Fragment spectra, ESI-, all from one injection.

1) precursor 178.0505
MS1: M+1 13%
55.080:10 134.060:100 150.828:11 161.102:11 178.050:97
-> Likely formula C9H9NO3 ([M-H]-, ion C9H8NO3-). Confidence 0.92. Retention 50 s. CE 57.
Candidates for C9H9NO3 [M-H]-, with the chance of each: 4-Acetamidobenzoic acid, CC(=O)Nc1ccc(C(=O)O)cc1 0.30; Hippuric acid, O=C(O)CNC(=O)c1ccccc1 0.06; other 0.64
Fragment ions: 178.050 C9H8NO3- (precursor); 134.060 C8H8NO- (loss of CO2)

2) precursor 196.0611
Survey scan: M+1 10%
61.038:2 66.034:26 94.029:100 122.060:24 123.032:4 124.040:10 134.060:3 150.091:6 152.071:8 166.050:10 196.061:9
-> Likely formula C9H11NO4 ([M-H]-, ion C9H10NO4-). Confidence 0.96. Retention 48 s. CE 57.
Candidates for C9H11NO4 [M-H]-, with the chance of each: alapyridaine, CC(C(=O)[O-])[n+]1cc(O)ccc1CO 0.06; 2-[2-formyl-5-(hydroxymethyl)pyrrol-1-yl]propanoic acid, CC(C(=O)O)n1c(C=O)ccc1CO (in silico) 0.03; CCn1cc(C(=O)O)c(=O)cc1CO (in silico) 0.03; other 0.88
Fragment ions: 196.061 C9H10NO4- (precursor); 166.050 C8H8NO3- (loss of CH2O); 152.071 C8H10NO2- (loss of CO2); 124.040 C6H6NO2- (loss of C3H4O2); 122.060 C7H8NO- (loss of C2H2O3); 94.029 C5H4NO-; 66.034 C4H4N-

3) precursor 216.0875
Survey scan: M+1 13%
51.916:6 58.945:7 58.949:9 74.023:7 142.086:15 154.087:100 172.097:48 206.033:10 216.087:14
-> Likely formula C9H15NO5 ([M-H]-, ion C9H14NO5-). Confidence 0.96. Retention 49 s. CE 57.
Fragment ions: 216.087 C9H14NO5- (precursor); 172.097 C8H14NO3- (loss of CO2); 154.087 C8H12NO2- (loss of CH2O3); 142.086 C7H12NO2- (loss of C2H2O3); 74.023 C2H4NO2-

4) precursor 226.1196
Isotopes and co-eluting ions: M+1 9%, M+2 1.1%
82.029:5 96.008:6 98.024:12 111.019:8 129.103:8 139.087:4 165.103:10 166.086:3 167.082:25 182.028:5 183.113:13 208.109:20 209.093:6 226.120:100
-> Likely formula C10H17N3O3 ([M-H]-, ion C10H16N3O3-). Confidence 0.98. Retention 53 s. CE 57.
Candidates for C10H17N3O3 [M-H]-, with the chance of each: CC(C)CC1NC(=O)C(CC(N)=O)NC1=O 0.44; Cordycedipeptide A, CCC(C)C1NC(=O)C(CC(N)=O)NC1=O 0.21; other 0.35
Fragment ions: 226.120 C10H16N3O3- (precursor); 209.093 C10H13N2O3- (loss of NH3); 208.109 C10H14N3O2- (loss of H2O); 183.113 C9H15N2O2- (loss of HNCO); 167.082 C8H11N2O2- (loss of C2H5NO); 166.086 C9H12NO2- (loss of CH4N2O); 165.103 C9H13N2O- (loss of CH3NO2); 139.087 C7H11N2O- (loss of C3H5NO2); 129.103 C6H13N2O- (loss of C4H3NO2); 111.019 C4H3N2O2-; 98.024 C4H4NO2-; 96.008 C4H2NO2-; 82.029 C4H4NO-

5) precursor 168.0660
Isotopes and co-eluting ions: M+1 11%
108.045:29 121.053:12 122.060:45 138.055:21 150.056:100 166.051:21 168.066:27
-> Neutral formula C8H11NO3 ([M-H]-); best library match pyridoxine, SMILES Cc1ncc(CO)c(CO)c1O. Isomers are not excluded. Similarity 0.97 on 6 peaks. Retention 67 s. CE 57.
Fragment ions: 168.066 C8H10NO3- (precursor); 150.056 C8H8NO2- (loss of H2O); 138.055 C7H8NO2- (loss of CH2O); 122.060 C7H8NO- (loss of CH2O2); 108.045 C6H6NO- (loss of C2H4O2)

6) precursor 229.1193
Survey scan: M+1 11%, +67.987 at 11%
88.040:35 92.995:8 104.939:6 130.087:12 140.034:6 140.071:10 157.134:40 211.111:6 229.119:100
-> Composition C10H17N2O4-; not identified further. Confidence 1.00. Retention 50 s. CE 57.
Fragment ions: 229.119 C10H17N2O4- (precursor); 157.134 C8H17N2O- (loss of C2O3); 140.071 C7H10NO2- (loss of C3H7NO2); 140.034 C6H6NO3- (loss of C4H11NO); 130.087 C6H12NO2- (loss of C4H5NO2); 88.040 C3H6NO2-

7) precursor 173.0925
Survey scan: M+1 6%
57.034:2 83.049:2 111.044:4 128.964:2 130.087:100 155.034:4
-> Likely formula C7H14N2O3 ([M-H]-, ion C7H13N2O3-). Class: Carboxylic acids and derivatives. Confidence 0.99. Retention 58 s. CE 57.
Candidates for C7H14N2O3 [M-H]-, with the chance of each: CC(C)CC(NC(N)=O)C(=O)O 0.19; 2-(carbamoylamino)-3-methylpentanoic acid, CCC(C)C(NC(N)=O)C(=O)O 0.15; other 0.66
Fragment ions: 130.087 C6H12NO2- (loss of HNCO); 111.044 C6H7O2- (loss of CH6N2O)

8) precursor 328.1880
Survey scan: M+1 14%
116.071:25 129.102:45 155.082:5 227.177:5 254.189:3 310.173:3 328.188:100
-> Composition C15H26N3O5-; not identified further. Confidence 0.94. Retention 63 s. CE 57.
Fragment ions: 328.188 C15H26N3O5- (precursor); 310.173 C15H24N3O4- (loss of H2O); 227.177 C12H23N2O2-; 155.082 C7H11N2O2-; 129.102 C6H13N2O-; 116.071 C5H10NO2-

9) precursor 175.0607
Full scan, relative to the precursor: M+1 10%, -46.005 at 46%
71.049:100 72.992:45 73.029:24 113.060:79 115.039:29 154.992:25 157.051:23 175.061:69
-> Composition C7H11O5-; not identified further. Confidence 1.00. Retention 70 s. CE 57.
Fragment ions: 175.061 C7H11O5- (precursor); 157.051 C7H9O4- (loss of H2O); 115.039 C5H7O3- (loss of C2H4O2); 113.060 C6H9O2- (loss of CH2O3); 73.029 C3H5O2-; 72.992 C2HO3-; 71.049 C4H7O-

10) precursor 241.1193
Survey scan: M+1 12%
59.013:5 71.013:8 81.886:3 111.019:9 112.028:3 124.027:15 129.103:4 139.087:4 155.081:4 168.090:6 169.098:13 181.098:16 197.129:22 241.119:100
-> Composition C11H17N2O4-; not identified further. Confidence 1.00. Retention 58 s. CE 57.
Fragment ions: 241.119 C11H17N2O4- (precursor); 197.129 C10H17N2O2- (loss of CO2); 181.098 C9H13N2O2- (loss of C2H4O2); 169.098 C8H13N2O2- (loss of C3H4O2); 155.081 C7H11N2O2- (loss of C4H6O2); 139.087 C7H11N2O-; 129.103 C6H13N2O-; 111.019 C4H3N2O2-; 71.013 C3H3O2-; 59.013 C2H3O2-

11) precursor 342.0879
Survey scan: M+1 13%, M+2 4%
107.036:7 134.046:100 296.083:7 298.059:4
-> Composition C12H16N5O5S-; not identified further. Confidence 1.00. Retention 53 s. CE 57.
Fragment ions: 298.059 C10H12N5O4S- (loss of C2H4O); 296.083 C11H14N5O3S- (loss of CH2O2)

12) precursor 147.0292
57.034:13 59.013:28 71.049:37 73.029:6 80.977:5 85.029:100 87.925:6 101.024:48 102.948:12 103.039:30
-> Composition C5H7O5-; not identified further. Confidence 1.00. Retention 66 s. CE 57.
Fragment ions: 103.039 C4H7O3- (loss of CO2); 101.024 C4H5O3- (loss of CH2O2); 85.029 C4H5O2- (loss of CH2O3); 73.029 C3H5O2- (loss of C2H2O3); 59.013 C2H3O2- (loss of C3H4O3); 57.034 C3H5O- (loss of C2H2O4)

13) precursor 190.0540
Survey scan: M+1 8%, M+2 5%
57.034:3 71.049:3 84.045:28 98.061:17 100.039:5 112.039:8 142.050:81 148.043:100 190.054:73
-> C7H13NO3S, seen as [M-H]-. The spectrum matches N-acetyl-dl-methionine, CSCCC(N=C(C)O)C(=O)O (MSI level 2). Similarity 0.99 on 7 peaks. Retention 50 s. CE 57.
Fragment ions: 190.054 C7H12NO3S- (precursor); 148.043 C5H10NO2S- (loss of C2H2O); 142.050 C6H8NO3- (loss of CH4S); 112.039 C5H6NO2- (loss of C2H6OS); 100.039 C4H6NO2- (loss of C3H6OS); 98.061 C5H8NO- (loss of C2H4O2S); 84.045 C4H6NO-; 57.034 C3H5O-

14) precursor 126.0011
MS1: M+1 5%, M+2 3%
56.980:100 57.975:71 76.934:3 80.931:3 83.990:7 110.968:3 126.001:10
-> Composition C5H4NOS-; not identified further. Confidence 1.00. Retention 49 s. CE 57.
Fragment ions: 126.001 C5H4NOS- (precursor); 83.990 C3H2NS- (loss of C2H2O); 57.975 CNS- (loss of C4H4O); 56.980 C2HS- (loss of C3H3NO)

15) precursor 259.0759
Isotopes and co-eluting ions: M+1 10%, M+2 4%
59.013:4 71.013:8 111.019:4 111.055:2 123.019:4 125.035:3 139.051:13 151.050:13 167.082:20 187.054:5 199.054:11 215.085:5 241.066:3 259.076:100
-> Composition C10H15N2O4S-; not identified further. Confidence 1.00. Retention 67 s. CE 57.
Fragment ions: 259.076 C10H15N2O4S- (precursor); 241.066 C10H13N2O3S- (loss of H2O); 215.085 C9H15N2O2S- (loss of CO2); 199.054 C8H11N2O2S- (loss of C2H4O2); 187.054 C7H11N2O2S- (loss of C3H4O2); 167.082 C8H11N2O2- (loss of C2H4O2S); 151.050 C7H7N2O2-; 139.051 C6H7N2O2-; 125.035 C5H5N2O2-; 123.019 C5H3N2O2-; 111.055 C5H7N2O-; 111.019 C4H3N2O2-; 71.013 C3H3O2-; 59.013 C2H3O2-

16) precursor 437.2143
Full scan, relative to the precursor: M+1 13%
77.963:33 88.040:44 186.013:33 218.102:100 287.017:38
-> Composition C18H33N2O10-; not identified further. Class: Organooxygen compounds. This ion alone may not settle the call. Confidence 0.98. Retention 58 s. CE 57.
Fragment ions: 218.102 C9H16NO5-; 88.040 C3H6NO2-

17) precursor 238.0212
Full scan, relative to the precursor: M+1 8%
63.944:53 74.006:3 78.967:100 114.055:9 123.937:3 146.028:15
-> Likely formula C7H13NO4S2 ([M-H]-, ion C7H12NO4S2-). Class: Carboxylic acids and derivatives. Confidence 0.98. Retention 62 s. CE 57.
Candidates for C7H13NO4S2 [M-H]-, with the chance of each: CSSCC(NC(=O)C(C)O)C(=O)O (in silico) 0.08; CSSCC(NC(C)C(=O)O)C(=O)O (in silico) 0.07; other 0.85
Fragment ions: 146.028 C5H8NO2S- (loss of C2H4O2S); 114.055 C5H8NO2-; 78.967 CH3S2-

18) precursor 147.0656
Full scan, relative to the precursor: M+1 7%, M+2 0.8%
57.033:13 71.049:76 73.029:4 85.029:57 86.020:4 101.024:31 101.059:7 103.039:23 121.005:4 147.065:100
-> Composition C6H11O4-; not identified further. Confidence 1.00. Retention 56 s. CE 57.
Fragment ions: 147.065 C6H11O4- (precursor); 103.039 C4H7O3- (loss of C2H4O); 101.059 C5H9O2- (loss of CH2O2); 101.024 C4H5O3- (loss of C2H6O); 85.029 C4H5O2- (loss of C2H6O2); 73.029 C3H5O2- (loss of C3H6O2); 71.049 C4H7O- (loss of C2H4O3); 57.033 C3H5O- (loss of C3H6O3)

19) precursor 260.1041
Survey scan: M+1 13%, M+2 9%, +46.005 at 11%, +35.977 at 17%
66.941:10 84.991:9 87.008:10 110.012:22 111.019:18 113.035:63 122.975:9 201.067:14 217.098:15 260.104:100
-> Best ion formula, uncertain: C13H14N3O3-. Confidence 0.65. Retention 54 s. CE 57.
Candidates for C13H15N3O3 [M-H]-, with the chance of each: 2-[(2S,5S)-5-benzyl-3,6-dioxopiperazin-2-yl]acetamide, NC(=O)CC1NC(=O)C(Cc2ccccc2)NC1=O (in silico) 0.12; 2-(3,5-dioxopiperazin-1-yl)-3-phenylpropanamide, NC(=O)C(Cc1ccccc1)N1CC(=O)NC(=O)C1 0.04; other 0.84
Fragment ions: 260.104 C13H14N3O3- (precursor); 217.098 C12H13N2O2- (loss of HNCO); 201.067 C11H9N2O2- (loss of C2H5NO); 113.035 C4H5N2O2-; 111.019 C4H3N2O2-; 87.008 C3H3O3-; 84.991 C3HO3-

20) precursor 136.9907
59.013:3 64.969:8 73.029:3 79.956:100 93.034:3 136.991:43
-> Likely formula C3H6O4S ([M-H]-, ion C3H5O4S-). Confidence 0.99. Retention 58 s. CE 57.
Candidates for C3H6O4S [M-H]-, with the chance of each: 2-oxopropane-1-sulfonic acid, CC(=O)CS(=O)(=O)O 0.12; oxiran-2-ylmethanesulfonic acid, O=S(=O)(O)CC1CO1 0.04; other 0.84
Fragment ions: 136.991 C3H5O4S- (precursor); 64.969 HO2S- (loss of C3H4O2)

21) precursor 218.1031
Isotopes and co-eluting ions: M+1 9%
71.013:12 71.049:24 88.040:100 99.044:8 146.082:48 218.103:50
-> Putatively pantothenic acid (C9H17NO5, [M-H]-): O=C(NCCC(=O)O)C(O)C(C)(C)CO. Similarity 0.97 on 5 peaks. Retention 55 s. CE 57.
Fragment ions: 218.103 C9H16NO5- (precursor); 146.082 C6H12NO3- (*NC(=O)C(O)C(C)(C)CO); 99.044 C5H7O2-; 88.040 C3H6NO2-; 71.049 C4H7O- (*C(C)(C)CO); 71.013 C3H3O2-

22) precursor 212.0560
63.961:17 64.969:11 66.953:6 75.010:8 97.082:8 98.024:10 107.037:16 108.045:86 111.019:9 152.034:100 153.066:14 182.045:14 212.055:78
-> Composition C9H10NO5-; not identified further. Confidence 0.99. Retention 67 s. CE 57.
Fragment ions: 212.055 C9H10NO5- (precursor); 182.045 C8H8NO4- (loss of CH2O); 152.034 C7H6NO3- (loss of C2H4O2); 108.045 C6H6NO-; 98.024 C4H4NO2-; 75.010 C2H3O3-

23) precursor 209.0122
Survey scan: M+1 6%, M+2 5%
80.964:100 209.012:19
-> Likely formula C6H10O6S ([M-H]-, ion C6H9O6S-). Confidence 1.00. Retention 50 s. CE 57.
Fragment ions: 209.012 C6H9O6S- (precursor); 80.964 HO3S-

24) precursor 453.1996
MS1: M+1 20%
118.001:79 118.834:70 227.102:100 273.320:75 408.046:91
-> Unassigned. Retention 68 s. CE 57.

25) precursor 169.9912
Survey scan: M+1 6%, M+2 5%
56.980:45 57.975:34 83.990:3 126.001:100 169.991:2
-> Likely formula C6H5NO3S ([M-H]-, ion C6H4NO3S-). Confidence 0.99. Retention 48 s. CE 57.
Candidates for C6H5NO3S [M-H]-, with the chance of each: 2-acetyl-1,3-thiazole-4-carboxylic acid, CC(=O)c1nc(C(=O)O)cs1 0.23; 5-acetyl-1,3-thiazole-2-carboxylic acid, CC(=O)c1cnc(C(=O)O)s1 0.04; 2-acetyl-1,3-thiazole-5-carboxylic acid, CC(=O)c1ncc(C(=O)O)s1 0.03; other 0.70
Fragment ions: 169.991 C6H4NO3S- (precursor); 126.001 C5H4NOS- (loss of CO2); 57.975 CNS-; 56.980 C2HS-

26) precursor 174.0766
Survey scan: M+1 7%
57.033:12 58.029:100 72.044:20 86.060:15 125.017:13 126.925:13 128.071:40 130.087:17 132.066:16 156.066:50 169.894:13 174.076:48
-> Composition C7H12NO4-; not identified further. Confidence 1.00. Retention 67 s. CE 57.
Fragment ions: 174.076 C7H12NO4- (precursor); 156.066 C7H10NO3- (loss of H2O); 132.066 C5H10NO3- (loss of C2H2O); 130.087 C6H12NO2- (loss of CO2); 128.071 C6H10NO2- (loss of CH2O2); 86.060 C4H8NO- (loss of C3H4O3); 72.044 C3H6NO-; 58.029 C2H4NO-; 57.033 C3H5O-

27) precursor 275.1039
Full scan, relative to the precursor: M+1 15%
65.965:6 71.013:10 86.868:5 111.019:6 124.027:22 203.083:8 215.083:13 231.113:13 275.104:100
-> Composition C14H15N2O4-; not identified further. Confidence 0.98. Retention 65 s. CE 57.
Fragment ions: 275.104 C14H15N2O4- (precursor); 231.113 C13H15N2O2- (loss of CO2); 215.083 C12H11N2O2- (loss of C2H4O2); 203.083 C11H11N2O2- (loss of C3H4O2); 111.019 C4H3N2O2-; 71.013 C3H3O2-

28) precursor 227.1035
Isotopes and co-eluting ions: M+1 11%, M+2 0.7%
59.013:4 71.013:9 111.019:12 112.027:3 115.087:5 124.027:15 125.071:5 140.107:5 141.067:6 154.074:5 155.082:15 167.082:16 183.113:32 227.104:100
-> Composition C10H15N2O4-; not identified further. Confidence 1.00. Retention 68 s. CE 57.
Fragment ions: 227.104 C10H15N2O4- (precursor); 183.113 C9H15N2O2- (loss of CO2); 167.082 C8H11N2O2- (loss of C2H4O2); 155.082 C7H11N2O2- (loss of C3H4O2); 141.067 C6H9N2O2- (loss of C4H6O2); 140.107 C8H14NO- (loss of C2HNO3); 125.071 C6H9N2O-; 115.087 C5H11N2O-; 111.019 C4H3N2O2-; 71.013 C3H3O2-; 59.013 C2H3O2-

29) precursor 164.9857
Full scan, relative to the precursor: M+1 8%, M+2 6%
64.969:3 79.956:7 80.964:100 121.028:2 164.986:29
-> Likely formula C4H6O5S ([M-H]-, ion C4H5O5S-). Confidence 0.99. Retention 49 s. CE 57.
Candidates for C4H6O5S [M-H]-, with the chance of each: 5-oxooxolane-3-sulfonic acid, O=C1CC(S(=O)(=O)O)CO1 0.20; 5-oxooxolane-2-sulfonic acid, O=C1CCC(S(=O)(=O)O)O1 0.10; 2-oxooxolane-3-sulfonic acid, O=C1OCCC1S(=O)(=O)O 0.04; other 0.66
Fragment ions: 164.986 C4H5O5S- (precursor); 80.964 HO3S- (loss of C4H4O2)

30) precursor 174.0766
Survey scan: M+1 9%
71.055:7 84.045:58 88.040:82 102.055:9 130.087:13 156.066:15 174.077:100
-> Composition C7H12NO4-; not identified further. Class: Carboxylic acids and derivatives. Confidence 1.00. Retention 47 s. CE 57.
Fragment ions: 174.077 C7H12NO4- (precursor); 156.066 C7H10NO3- (loss of H2O); 130.087 C6H12NO2- (loss of CO2); 102.055 C4H8NO2- (loss of C3H4O2); 88.040 C3H6NO2- (loss of C4H6O2); 84.045 C4H6NO- (loss of C3H6O3)

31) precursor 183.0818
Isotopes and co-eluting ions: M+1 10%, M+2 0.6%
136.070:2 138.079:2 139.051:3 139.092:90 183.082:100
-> Unknown. Retention 48 s. CE 57.

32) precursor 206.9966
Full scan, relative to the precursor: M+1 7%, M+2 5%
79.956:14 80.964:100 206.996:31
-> Likely formula C6H8O6S ([M-H]-, ion C6H7O6S-). Confidence 0.99. Retention 56 s. CE 57.
Candidates for C6H8O6S [M-H]-, with the chance of each: hydroxy-[5-(hydroxymethyl)furan-2-yl]methanesulfonic acid, O=S(=O)(O)C(O)c1ccc(CO)o1 0.31; 2-(2,5-dioxooxolan-3-yl)ethanesulfonic acid, O=C1CC(CCS(=O)(=O)O)C(=O)O1 0.05; (4-methyl-2,5-dioxooxolan-3-yl)methanesulfonic acid, CC1C(=O)OC(=O)C1CS(=O)(=O)O 0.05; 4.5-Dimethyl-3-hydroxy-2,5-dihydrofuran-2-one sulfate, CC1=C(OS(=O)(=O)O)C(=O)OC1C 0.03; other 0.56
Fragment ions: 206.996 C6H7O6S- (precursor); 80.964 HO3S-

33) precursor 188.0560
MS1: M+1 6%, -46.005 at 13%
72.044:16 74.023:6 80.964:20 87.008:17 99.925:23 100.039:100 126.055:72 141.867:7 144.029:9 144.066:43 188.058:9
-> Composition C7H10NO5-; not identified further. Confidence 1.00. Retention 70 s. CE 57.
Fragment ions: 144.066 C6H10NO3- (loss of CO2); 144.029 C5H6NO4- (loss of C2H4O); 126.055 C6H8NO2- (loss of CH2O3); 100.039 C4H6NO2- (loss of C3H4O3); 87.008 C3H3O3-; 74.023 C2H4NO2-; 72.044 C3H6NO-

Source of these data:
Instrument: Thermo Q Exactive HF hybrid Orbitrap
This injection: dose: 20 µM; medium: Brain Heart Infusion; run type: medium control; treatment: Desipraminehydrochloride; material: bacterial growth medium
Study: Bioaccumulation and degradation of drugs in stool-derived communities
